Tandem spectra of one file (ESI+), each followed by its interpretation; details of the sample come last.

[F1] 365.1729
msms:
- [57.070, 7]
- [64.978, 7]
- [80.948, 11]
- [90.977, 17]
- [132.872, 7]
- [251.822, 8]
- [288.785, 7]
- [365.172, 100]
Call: Unknown. Retention time: 276 s.

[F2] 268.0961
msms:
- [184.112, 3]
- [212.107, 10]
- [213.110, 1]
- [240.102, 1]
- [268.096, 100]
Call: The ion is C16H14NO3+. May be an in-source fragment. Retention time: 279 s.
Peak assignments: 268.096 C16H14NO3+ precursor; 240.102 C15H14NO2+ (loss of CO); 212.107 C14H14NO+ (loss of C2O2); 184.112 C13H14N+ (loss of C3O3)

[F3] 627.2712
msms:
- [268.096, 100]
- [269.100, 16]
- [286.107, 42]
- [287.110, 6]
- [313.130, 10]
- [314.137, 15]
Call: The ion is C36H39N2O8+. Retention time: 282 s.
Peak assignments: 314.137 C18H20NO4+; 313.130 C15H21O7+; 286.107 C16H16NO4+; 268.096 C16H14NO3+
Chance of each structure for C18H19NO4 [2M+H]+: 0.30 Coumarin 314, CCOC(=O)c1cc2cc3c4c(c2oc1=O)CCCN4CCC3; 0.70 not listed

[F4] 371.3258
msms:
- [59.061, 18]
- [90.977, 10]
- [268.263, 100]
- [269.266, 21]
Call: The ion is C21H43N2O3+. Retention time: 290 s.
Peak assignments: 268.263 C17H34NO+; 59.061 C2H7N2+

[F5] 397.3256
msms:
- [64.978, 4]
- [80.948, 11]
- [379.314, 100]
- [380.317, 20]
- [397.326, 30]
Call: No confident match or formula. Retention time: 296 s.

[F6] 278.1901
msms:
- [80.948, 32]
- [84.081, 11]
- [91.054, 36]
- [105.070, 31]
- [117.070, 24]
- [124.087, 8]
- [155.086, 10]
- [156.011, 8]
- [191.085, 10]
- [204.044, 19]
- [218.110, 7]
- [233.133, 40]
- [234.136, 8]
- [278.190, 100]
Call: The ion is C20H24N+. Class: Dibenzocycloheptenes. Retention time: 296 s.
Peak assignments: 278.190 C20H24N+ precursor; 233.133 C18H17+ (loss of C2H7N); 218.110 C17H14+•; 191.085 C15H11+ (loss of C5H13N); 155.086 C12H11+; 117.070 C9H9+; 105.070 C8H9+; 91.054 C7H7+; 84.081 C5H10N+

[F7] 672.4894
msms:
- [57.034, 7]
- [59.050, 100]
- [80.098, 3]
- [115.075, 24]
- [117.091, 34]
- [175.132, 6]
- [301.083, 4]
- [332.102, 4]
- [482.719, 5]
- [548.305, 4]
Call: Ion C33H70NO12+, likely [M+NH4]+ of C33H66O12; structure open. Class: Organooxygen compounds. Retention time: 297 s.
Peak assignments: 175.132 C9H19O3+; 117.091 C6H13O2+; 115.075 C6H11O2+; 59.050 C3H7O+; 57.034 C3H5O+
Chance of each structure for C33H66O12 [M+NH4]+: 0.08 CC(O)COC(C)COC(C)COC(C)COC(C)COC(C)COC(C)COC(C)COC(C)COC(C)COCC1CO1 (in silico); 0.03 CC(CO)OCC(C)OCC(C)OCC(C)OCC(C)OCC(C)OCC(C)OCC(C)OCC(C)OCC(C)OCC1CO1 (in silico); 0.89 not listed

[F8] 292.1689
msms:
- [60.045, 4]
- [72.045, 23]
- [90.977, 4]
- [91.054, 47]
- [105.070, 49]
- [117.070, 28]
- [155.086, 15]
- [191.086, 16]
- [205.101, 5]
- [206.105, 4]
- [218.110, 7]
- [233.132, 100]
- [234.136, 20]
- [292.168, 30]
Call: Ion C20H22NO+, likely [M+H]+ of C20H21NO; structure open. Class: Dibenzocycloheptenes. Retention time: 297 s.
Peak assignments: 292.168 C20H22NO+ precursor; 233.132 C18H17+ (loss of C2H5NO); 205.101 C16H13+ (loss of C4H9NO); 191.086 C15H11+; 155.086 C12H11+; 117.070 C9H9+; 105.070 C8H9+; 91.054 C7H7+; 72.045 C3H6NO+
Chance of each structure for C20H21NO [M+H]+: 0.30 CN(C=O)CCC=C1c2ccccc2CCc2ccccc21; 0.07 CC(=O)NCCC=C1c2ccccc2CCc2ccccc21 (in silico); 0.63 not listed

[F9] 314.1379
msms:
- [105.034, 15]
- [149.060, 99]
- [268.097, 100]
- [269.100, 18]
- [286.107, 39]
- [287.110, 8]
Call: The ion is C18H20NO4+. Retention time: 299 s.
Peak assignments: 286.107 C16H16NO4+ (loss of C2H4); 268.097 C16H14NO3+ (loss of C2H6O); 149.060 C9H9O2+; 105.034 C7H5O+

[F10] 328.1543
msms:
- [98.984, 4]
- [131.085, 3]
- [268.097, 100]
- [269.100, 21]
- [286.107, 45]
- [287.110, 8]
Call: Ion C19H22NO4+, likely [M+H]+ of C19H21NO4; structure open. Retention time: 300 s.
Peak assignments: 286.107 C16H16NO4+ (loss of C3H6); 268.097 C16H14NO3+ (loss of C3H8O)
Chance of each structure for C19H21NO4 [M+H]+: 0.46 CC(C)OC(=O)c1cc2cc3c4c(c2oc1=O)CCCN4CCC3; 0.03 CCCOC(=O)c1cc2cc3c4c(c2oc1=O)CCCN4CCC3 (in silico); 0.51 not listed

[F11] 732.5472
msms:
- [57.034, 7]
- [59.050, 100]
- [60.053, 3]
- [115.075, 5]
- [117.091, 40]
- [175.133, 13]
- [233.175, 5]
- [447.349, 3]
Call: C36H74O13, seen as [M+NH4]+; assigned to PPG (12), CC(O)COC(C)COC(C)COC(C)COC(C)COC(C)COC(C)COC(C)COC(C)COC(C)COC(C)COC(C)CO. Class: Organooxygen compounds. Retention time: 301 s.
Peak assignments: 233.175 C12H25O4+; 175.133 C9H19O3+; 117.091 C6H13O2+; 115.075 C6H11O2+; 59.050 C3H7O+; 57.034 C3H5O+
Chance of each structure for C36H74O13 [M+NH4]+: 0.95 PPG (12), CC(O)COC(C)COC(C)COC(C)COC(C)COC(C)COC(C)COC(C)COC(C)COC(C)COC(C)COC(C)CO; 0.05 not listed

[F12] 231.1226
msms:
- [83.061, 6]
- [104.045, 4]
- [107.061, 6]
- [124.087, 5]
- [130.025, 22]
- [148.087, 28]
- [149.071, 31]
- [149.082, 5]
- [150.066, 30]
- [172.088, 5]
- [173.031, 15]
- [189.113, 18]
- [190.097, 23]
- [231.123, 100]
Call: The ion is C12H15N4O+. Retention time: 302 s.
Peak assignments: 231.123 C12H15N4O+ precursor; 190.097 C10H12N3O+ (loss of C2H3N); 189.113 C10H13N4+ (loss of C2H2O); 150.066 C7H8N3O+ (loss of C5H7N); 149.082 C7H9N4+ (loss of C5H6O); 149.071 C8H9N2O+ (loss of C4H6N2); 148.087 C8H10N3+ (loss of C4H5NO); 124.087 C6H10N3+; 107.061 C6H7N2+; 83.061 C4H7N2+

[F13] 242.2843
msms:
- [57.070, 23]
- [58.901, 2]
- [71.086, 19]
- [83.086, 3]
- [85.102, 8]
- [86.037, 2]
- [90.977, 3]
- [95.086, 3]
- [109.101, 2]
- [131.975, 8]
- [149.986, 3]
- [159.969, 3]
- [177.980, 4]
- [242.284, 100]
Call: The ion is C16H36N+. Class: Organonitrogen compounds. Retention time: 307 s.
Peak assignments: 242.284 C16H36N+ precursor; 85.102 C6H13+; 83.086 C6H11+; 71.086 C5H11+; 57.070 C4H9+

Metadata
Organism or sample type: Mus musculus
Instrument: Q Exactive
Preparation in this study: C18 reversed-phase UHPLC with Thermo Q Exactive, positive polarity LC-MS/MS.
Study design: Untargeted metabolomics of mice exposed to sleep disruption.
Material: standard mix
Strain: C57BL/6N
Run type: standard
Method: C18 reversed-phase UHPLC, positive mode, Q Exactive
Project: ONR MouseStudy
Tags: Sleep disruption
